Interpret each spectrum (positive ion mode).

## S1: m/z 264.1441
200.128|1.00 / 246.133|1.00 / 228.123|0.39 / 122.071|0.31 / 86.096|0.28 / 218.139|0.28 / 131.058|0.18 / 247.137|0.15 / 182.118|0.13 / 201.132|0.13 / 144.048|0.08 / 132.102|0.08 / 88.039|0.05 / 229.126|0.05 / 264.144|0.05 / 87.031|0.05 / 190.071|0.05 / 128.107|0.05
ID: Peaks explained: 246.133 C11H20NO5+, 228.123 C11H18NO4+, 218.139 C10H20NO4+, 200.128 C10H18NO3+, 182.118 C10H16NO2+, 86.096 C5H12N+. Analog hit: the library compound | CC(C)CC(NC(C=O)C(O)C(O)C(O)CO)C(=O)O | [M+H]+ | delta -30.0106 | -CH2O. 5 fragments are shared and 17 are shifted. Ion C11H22NO6+, neutral C11H21NO6. The link is tentative. Retention time: 0.4 min.

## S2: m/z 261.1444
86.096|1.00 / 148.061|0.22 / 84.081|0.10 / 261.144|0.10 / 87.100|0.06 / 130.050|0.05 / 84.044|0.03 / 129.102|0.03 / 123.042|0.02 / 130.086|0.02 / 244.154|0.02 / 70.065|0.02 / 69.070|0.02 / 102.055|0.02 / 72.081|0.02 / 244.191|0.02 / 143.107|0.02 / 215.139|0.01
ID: Main product ions: 148.061 C5H10NO4+, 86.096 C5H12N+, 84.081 C5H10N+. Neutral formula C11H20N2O5 ([M+H]+); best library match Leu-Glu, SMILES CC(C)CC(N)C(=O)NC(CCC(=O)O)C(=O)O. Isomers are not excluded. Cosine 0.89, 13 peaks. Retention time: 0.4 min.

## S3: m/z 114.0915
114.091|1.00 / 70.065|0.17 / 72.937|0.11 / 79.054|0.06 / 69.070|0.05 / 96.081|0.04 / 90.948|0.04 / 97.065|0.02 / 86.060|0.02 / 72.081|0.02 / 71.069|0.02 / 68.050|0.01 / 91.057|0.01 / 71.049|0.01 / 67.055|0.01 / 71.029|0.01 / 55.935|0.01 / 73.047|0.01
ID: Main product ions: 97.065 C6H9O+, 96.081 C6H10N+, 86.060 C4H8NO+, 79.054 C6H7+, 70.065 C4H8N+, 69.070 C5H9+. Ion formula C6H12NO+; adduct and structure open. Retention time: 0.4 min.

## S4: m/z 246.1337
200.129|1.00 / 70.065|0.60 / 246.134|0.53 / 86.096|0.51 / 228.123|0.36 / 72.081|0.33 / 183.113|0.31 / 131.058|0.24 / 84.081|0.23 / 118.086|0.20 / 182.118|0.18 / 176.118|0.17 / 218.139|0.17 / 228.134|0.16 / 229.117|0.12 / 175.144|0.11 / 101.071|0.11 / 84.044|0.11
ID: Fragment formulas: 228.123 C11H18NO4+, 200.129 C10H18NO3+, 86.096 C5H12N+, 84.081 C5H10N+, 72.081 C4H10N+, 70.065 C4H8N+. Ion formula C11H20NO5+; adduct and structure open. Class: Carboxylic acids and derivatives. Retention time: 0.4 min.

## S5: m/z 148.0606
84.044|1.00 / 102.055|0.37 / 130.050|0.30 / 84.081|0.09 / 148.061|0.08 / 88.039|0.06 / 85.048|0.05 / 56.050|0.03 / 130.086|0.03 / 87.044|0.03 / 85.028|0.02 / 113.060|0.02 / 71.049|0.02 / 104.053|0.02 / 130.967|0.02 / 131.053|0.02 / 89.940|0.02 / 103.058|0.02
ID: Peaks explained: 102.055 C4H8NO2+, 84.044 C4H6NO+. Level 2: glutamic acid | C5H9NO4 | [M+H]+ | NC(CCC(=O)O)C(=O)O. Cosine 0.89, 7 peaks. Co-elutes with S2, which gives this ion as a fragment: possibly formed in the source. Retention time: 0.4 min.

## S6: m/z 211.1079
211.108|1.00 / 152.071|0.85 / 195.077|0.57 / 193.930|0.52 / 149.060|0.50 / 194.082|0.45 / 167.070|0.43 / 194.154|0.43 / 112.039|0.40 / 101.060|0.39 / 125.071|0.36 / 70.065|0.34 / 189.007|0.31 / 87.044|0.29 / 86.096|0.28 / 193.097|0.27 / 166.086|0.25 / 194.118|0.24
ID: Peaks explained: 195.077 C9H11N2O3+, 194.082 C10H12NO3+, 152.071 C8H10NO2+, 149.060 C9H9O2+. Ion formula C10H15N2O3+; adduct and structure open. Retention time: 0.4 min.

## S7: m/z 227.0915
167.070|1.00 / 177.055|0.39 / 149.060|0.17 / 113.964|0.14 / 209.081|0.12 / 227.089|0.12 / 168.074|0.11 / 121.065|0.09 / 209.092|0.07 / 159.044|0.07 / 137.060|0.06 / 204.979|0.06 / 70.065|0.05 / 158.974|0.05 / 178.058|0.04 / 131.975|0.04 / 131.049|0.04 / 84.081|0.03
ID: Main product ions: 209.081 C11H13O4+, 177.055 C10H9O3+, 167.070 C9H11O3+, 149.060 C9H9O2+. Likely formula C11H14O5 ([M+H]+, ion C11H15O5+). Retention time: 0.5 min.

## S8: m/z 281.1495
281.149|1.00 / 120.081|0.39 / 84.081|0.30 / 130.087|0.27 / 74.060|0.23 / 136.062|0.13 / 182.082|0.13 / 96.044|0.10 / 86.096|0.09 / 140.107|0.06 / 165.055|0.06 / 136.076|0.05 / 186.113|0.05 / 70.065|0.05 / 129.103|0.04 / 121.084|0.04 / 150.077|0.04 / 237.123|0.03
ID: Assigned ions: 130.087 C6H12NO2+, 120.081 C8H10N+, 84.081 C5H10N+. Best ion formula, uncertain: C14H21N2O4+. Retention time: 0.5 min.

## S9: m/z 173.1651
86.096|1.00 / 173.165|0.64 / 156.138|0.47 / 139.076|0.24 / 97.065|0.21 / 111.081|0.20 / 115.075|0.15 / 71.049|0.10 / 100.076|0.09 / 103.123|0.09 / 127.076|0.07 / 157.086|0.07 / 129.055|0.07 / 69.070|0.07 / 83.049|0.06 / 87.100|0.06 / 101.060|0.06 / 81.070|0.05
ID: Fragment formulas: 156.138 C9H18NO+, 86.096 C5H12N+, 71.049 C4H7O+. Likely formula C9H20N2O ([M+H]+, ion C9H21N2O+). Retention time: 0.5 min.

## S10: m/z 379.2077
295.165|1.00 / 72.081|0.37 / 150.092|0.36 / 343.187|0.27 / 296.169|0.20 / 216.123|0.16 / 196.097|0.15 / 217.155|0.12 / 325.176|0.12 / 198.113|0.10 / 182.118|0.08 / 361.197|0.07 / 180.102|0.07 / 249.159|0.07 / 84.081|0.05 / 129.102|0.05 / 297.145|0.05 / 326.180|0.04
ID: Assigned ions: 295.165 C15H23N2O4+, 150.092 C9H12NO+, 72.081 C4H10N+. Likely formula C16H30N2O8 ([M+H]+, ion C16H31N2O8+). Retention time: 0.5 min.
Ranked candidates for C16H30N2O8 [M+H]+: 0.12 CC(C)C(NC(=O)C(NCC(=O)C(O)C(O)C(O)CO)C(C)C)C(=O)O (in silico) | 0.04 CC(C)C(NC(=O)C(NCC1(O)OC(CO)C(O)C1O)C(C)C)C(=O)O (in silico) | 0.84 not listed

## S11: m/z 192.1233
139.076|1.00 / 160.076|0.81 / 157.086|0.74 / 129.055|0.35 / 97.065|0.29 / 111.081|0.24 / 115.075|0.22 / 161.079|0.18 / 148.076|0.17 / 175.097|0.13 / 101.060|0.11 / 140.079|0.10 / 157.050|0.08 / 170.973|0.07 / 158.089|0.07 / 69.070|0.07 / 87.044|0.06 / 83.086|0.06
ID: Fragments: 157.086 C8H13O3+, 139.076 C8H11O2+, 129.055 C6H9O3+. Likely formula C8H14O4 ([M+NH4]+, ion C8H18NO4+). Retention time: 0.5 min.

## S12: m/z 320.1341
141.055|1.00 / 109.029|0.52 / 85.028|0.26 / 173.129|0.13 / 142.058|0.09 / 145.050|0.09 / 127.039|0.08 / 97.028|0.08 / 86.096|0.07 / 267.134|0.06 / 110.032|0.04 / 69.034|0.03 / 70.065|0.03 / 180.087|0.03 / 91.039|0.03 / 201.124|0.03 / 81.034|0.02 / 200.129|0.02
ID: Peaks explained: 141.055 C7H9O3+, 109.029 C6H5O2+. Likely formula C13H18O8 ([M+NH4]+, ion C13H22NO8+). Retention time: 0.5 min.
Ranked candidates for C13H18O8 [M+NH4]+: 0.26 Methoxybenzenediol + O-Hex, COc1cc(O)ccc1OC1OC(CO)C(O)C(O)C1O | 0.13 COc1cc(O)cc(OC2OC(CO)C(O)C(O)C2O)c1 | 0.12 Tachioside, COc1cc(OC2OC(CO)C(O)C(O)C2O)ccc1O | 0.07 COc1ccc(O)c(OC2OC(CO)C(O)C(O)C2O)c1 | 0.06 COc1c(O)cccc1OC1OC(CO)C(O)C(O)C1O | 0.36 not listed
